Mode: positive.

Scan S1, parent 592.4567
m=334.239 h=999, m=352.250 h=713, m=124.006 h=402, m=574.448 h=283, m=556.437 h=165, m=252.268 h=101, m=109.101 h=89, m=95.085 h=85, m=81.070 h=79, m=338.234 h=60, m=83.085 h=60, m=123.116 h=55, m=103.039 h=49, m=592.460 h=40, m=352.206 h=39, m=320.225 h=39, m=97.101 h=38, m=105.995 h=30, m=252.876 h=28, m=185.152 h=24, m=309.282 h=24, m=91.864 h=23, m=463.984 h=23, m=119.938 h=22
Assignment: Ion C32H66NO6S+, likely [M+H]+ of C32H65NO6S; structure open. (p = 0.95). tR 5.9 min.
Assigned peaks: m/z 81.070 C6H9+; m/z 83.085 C6H11+; m/z 95.085 C7H11+; m/z 103.039 C4H7O3+; m/z 109.101 C8H13+; m/z 123.116 C9H15+; m/z 124.006 C2H6NO3S+; m/z 252.268 C17H34N+; m/z 334.239 C17H36NO3S+; m/z 338.234 C16H36NO4S+; m/z 352.250 C17H38NO4S+; m/z 556.437 C32H62NO4S+; m/z 574.448 C32H64NO5S+; m/z 592.460 C32H66NO6S+ (precursor)
Structure candidates for C32H65NO6S [M+H]+, most likely first: CC(C)CCCCCCCCCCCC(O)C(CS(=O)(=O)O)NC(=O)C(O)CCCCCCCCCCC(C)C: 12%; CCCCCCCCCCCCCCC(O)C(CS(=O)(=O)O)NC(=O)C(O)CCCCCCCCCCCCC: 3%; something else: 85%

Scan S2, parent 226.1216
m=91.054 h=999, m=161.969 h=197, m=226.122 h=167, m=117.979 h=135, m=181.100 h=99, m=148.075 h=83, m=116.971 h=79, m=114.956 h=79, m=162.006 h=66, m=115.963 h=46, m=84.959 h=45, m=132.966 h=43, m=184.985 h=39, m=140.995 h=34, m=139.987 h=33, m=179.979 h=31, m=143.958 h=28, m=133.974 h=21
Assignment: The ion is C15H16NO+. (p = 0.93). tR 5.4 min.
Assigned peaks: m/z 91.054 C7H7+; m/z 148.075 C9H10NO+; m/z 181.100 C14H13+; m/z 226.122 C15H16NO+ (precursor)

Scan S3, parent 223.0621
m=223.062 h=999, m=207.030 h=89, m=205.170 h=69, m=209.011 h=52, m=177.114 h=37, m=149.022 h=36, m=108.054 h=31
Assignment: Unknown. tR 6.1 min.

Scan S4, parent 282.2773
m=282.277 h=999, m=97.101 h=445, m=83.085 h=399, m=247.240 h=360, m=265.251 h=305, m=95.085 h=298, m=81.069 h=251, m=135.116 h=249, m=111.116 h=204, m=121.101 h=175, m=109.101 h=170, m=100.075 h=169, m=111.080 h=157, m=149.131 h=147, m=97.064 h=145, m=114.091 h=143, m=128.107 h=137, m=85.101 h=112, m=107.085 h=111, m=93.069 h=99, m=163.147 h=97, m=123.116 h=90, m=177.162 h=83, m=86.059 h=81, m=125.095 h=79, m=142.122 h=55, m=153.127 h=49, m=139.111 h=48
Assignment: C18H35NO, seen as [M+H]+: FA 18:1 amide. The chain is known only by its carbons and double bonds. tR 6.3 min.
Assigned peaks: m/z 81.069 C6H9+; m/z 83.085 C6H11+; m/z 85.101 C6H13+; m/z 86.059 C4H8NO+; m/z 93.069 C7H9+; m/z 95.085 C7H11+; m/z 97.064 C6H9O+; m/z 97.101 C7H13+; m/z 100.075 C5H10NO+; m/z 107.085 C8H11+; m/z 109.101 C8H13+; m/z 111.080 C7H11O+; m/z 111.116 C8H15+; m/z 114.091 C6H12NO+; m/z 121.101 C9H13+; m/z 123.116 C9H15+; m/z 125.095 C8H13O+; m/z 128.107 C7H14NO+; m/z 135.116 C10H15+; m/z 139.111 C9H15O+; m/z 142.122 C8H16NO+; m/z 149.131 C11H17+; m/z 153.127 C10H17O+; m/z 247.240 C18H31+; m/z 265.251 C18H33O+; m/z 282.277 C18H36NO+ (precursor)

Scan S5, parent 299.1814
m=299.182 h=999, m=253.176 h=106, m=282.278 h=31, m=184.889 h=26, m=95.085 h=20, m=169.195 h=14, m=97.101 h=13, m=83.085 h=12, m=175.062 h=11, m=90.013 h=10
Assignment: Ion C14H28NaO5+, likely [M+Na]+ of C14H28O5; structure open. This ion alone may not settle the call. (p = 0.90). tR 5.7 min.
Assigned peaks: m/z 83.085 C6H11+; m/z 95.085 C7H11+; m/z 97.101 C7H13+; m/z 169.195 C12H25+; m/z 253.176 C13H26NaO3+; m/z 299.182 C14H28NaO5+ (precursor)

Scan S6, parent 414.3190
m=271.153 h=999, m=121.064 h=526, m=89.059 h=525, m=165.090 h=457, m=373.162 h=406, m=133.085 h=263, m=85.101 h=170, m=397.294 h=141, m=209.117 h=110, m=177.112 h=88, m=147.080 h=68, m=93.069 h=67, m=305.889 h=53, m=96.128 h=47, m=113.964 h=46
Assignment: The ion is C23H44NO5+. (p = 1.00). tR 6.1 min.
Assigned peaks: m/z 85.101 C6H13+; m/z 93.069 C7H9+; m/z 121.064 C8H9O+; m/z 147.080 C10H11O+; m/z 165.090 C10H13O2+; m/z 271.153 C14H23O5+; m/z 397.294 C23H41O5+

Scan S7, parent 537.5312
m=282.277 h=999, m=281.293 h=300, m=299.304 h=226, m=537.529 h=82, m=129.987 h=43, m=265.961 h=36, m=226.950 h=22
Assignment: Ion C34H69N2O2+, likely [M+H]+ of C34H68N2O2; structure open. (p = 0.98). tR 7.5 min.
Assigned peaks: m/z 281.293 C18H37N2+; m/z 282.277 C18H36NO+; m/z 299.304 C18H39N2O+; m/z 537.529 C34H69N2O2+ (precursor)
Structure candidates for C34H68N2O2 [M+H]+, most likely first: N-[2-(hexadecanoylamino)ethyl]hexadecanamide, CCCCCCCCCCCCCCCC(=O)NCCNC(=O)CCCCCCCCCCCCCCC: 54%; 2-hexyl-N-[2-(2-hexyldecanoylamino)ethyl]decanamide, CCCCCCCCC(CCCCCC)C(=O)NCCNC(=O)C(CCCCCC)CCCCCCCC: 4%; something else: 42%

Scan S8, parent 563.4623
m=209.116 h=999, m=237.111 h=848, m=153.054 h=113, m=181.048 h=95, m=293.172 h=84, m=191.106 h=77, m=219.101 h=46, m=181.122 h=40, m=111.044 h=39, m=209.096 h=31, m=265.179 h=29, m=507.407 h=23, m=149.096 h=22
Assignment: The ion is C35H63O5+. (p = 0.98). tR 6.1 min.
Assigned peaks: m/z 153.054 C8H9O3+; m/z 181.048 C9H9O4+; m/z 181.122 C11H17O2+; m/z 191.106 C12H15O2+; m/z 209.116 C12H17O3+; m/z 219.101 C13H15O3+; m/z 237.111 C13H17O4+; m/z 293.172 C17H25O4+

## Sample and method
Mass spectrometer: Q Exactive
Run type: blank
Title: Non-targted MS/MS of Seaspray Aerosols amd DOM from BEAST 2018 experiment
